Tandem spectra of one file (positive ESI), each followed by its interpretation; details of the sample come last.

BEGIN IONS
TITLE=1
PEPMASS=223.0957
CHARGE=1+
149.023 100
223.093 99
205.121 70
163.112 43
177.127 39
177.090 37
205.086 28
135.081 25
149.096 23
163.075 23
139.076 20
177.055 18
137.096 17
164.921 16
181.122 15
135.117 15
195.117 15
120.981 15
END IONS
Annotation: C12H15O4+; most likely C12H14O4 as [M+H]+. No structure assigned. (p = 0.96). RT 1577 s.
Structure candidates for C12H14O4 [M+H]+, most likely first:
  Diethyl phthalate, CCOC(=O)c1ccccc1C(=O)OCC (0.18)
  Monobutyl phthalate, CCCCOC(=O)c1ccccc1C(=O)O (0.06)
  not listed (0.76)
Peak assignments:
  223.093 = C12H15O4+ precursor
  177.090 = C11H13O2+
  177.055 = C10H9O3+
  163.075 = C10H11O2+
  149.096 = C10H13O+
  149.023 = C8H5O3+
  139.076 = C8H11O2+
  137.096 = C9H13O+
  135.117 = C10H15+
  135.081 = C9H11O+

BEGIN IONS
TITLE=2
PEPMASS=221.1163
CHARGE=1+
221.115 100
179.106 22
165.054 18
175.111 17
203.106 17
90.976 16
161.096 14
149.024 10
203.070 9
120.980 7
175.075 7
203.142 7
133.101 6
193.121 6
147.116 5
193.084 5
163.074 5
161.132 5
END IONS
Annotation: The ion is C13H17O3+. (p = 1.00). RT 1551 s.
Peak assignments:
  221.115 = C13H17O3+ precursor
  203.106 = C13H15O2+
  193.121 = C12H17O2+
  179.106 = C11H15O2+
  175.111 = C12H15O+
  175.075 = C11H11O2+
  165.054 = C9H9O3+
  163.074 = C10H11O2+
  161.096 = C11H13O+
  149.024 = C8H5O3+
  147.116 = C11H15+
  133.101 = C10H13+

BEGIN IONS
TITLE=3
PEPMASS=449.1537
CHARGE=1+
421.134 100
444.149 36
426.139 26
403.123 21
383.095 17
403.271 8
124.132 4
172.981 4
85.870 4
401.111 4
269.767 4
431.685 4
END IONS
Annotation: Unknown. RT 1496 s.

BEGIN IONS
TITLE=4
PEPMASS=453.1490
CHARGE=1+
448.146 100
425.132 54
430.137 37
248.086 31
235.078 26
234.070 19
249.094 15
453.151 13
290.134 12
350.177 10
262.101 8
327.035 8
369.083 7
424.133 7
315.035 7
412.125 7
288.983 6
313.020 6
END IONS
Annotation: No confident match or formula. RT 1483 s.

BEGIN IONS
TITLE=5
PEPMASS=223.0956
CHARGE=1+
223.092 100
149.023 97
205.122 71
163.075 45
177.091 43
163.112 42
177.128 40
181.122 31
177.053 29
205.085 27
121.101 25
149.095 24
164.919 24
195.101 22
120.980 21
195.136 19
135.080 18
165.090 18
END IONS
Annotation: The ion is C12H15O4+. (p = 0.99). RT 1555 s.
Structure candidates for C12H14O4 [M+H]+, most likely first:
  Diethyl phthalate, CCOC(=O)c1ccccc1C(=O)OCC (0.07)
  Vibralactone Z3, C=C(C)C1CC(CC2=CC(=O)OC2)C(=O)O1 (0.04)
  not listed (0.89)
Peak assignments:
  205.085 = C12H13O3+
  195.101 = C11H15O3+
  177.091 = C11H13O2+
  177.053 = C10H9O3+
  165.090 = C10H13O2+
  163.075 = C10H11O2+
  149.095 = C10H13O+
  149.023 = C8H5O3+
  135.080 = C9H11O+
  121.101 = C9H13+

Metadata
Source given for the study: environmental samples
Mass spectrometer: LTQ Orbitrap Elite
Preparation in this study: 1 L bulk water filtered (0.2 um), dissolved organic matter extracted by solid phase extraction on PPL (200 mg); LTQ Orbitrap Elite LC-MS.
Run details: extract: solid phase extraction, PPL 200 mg; material: bulk seawater dissolved organic matter
Project: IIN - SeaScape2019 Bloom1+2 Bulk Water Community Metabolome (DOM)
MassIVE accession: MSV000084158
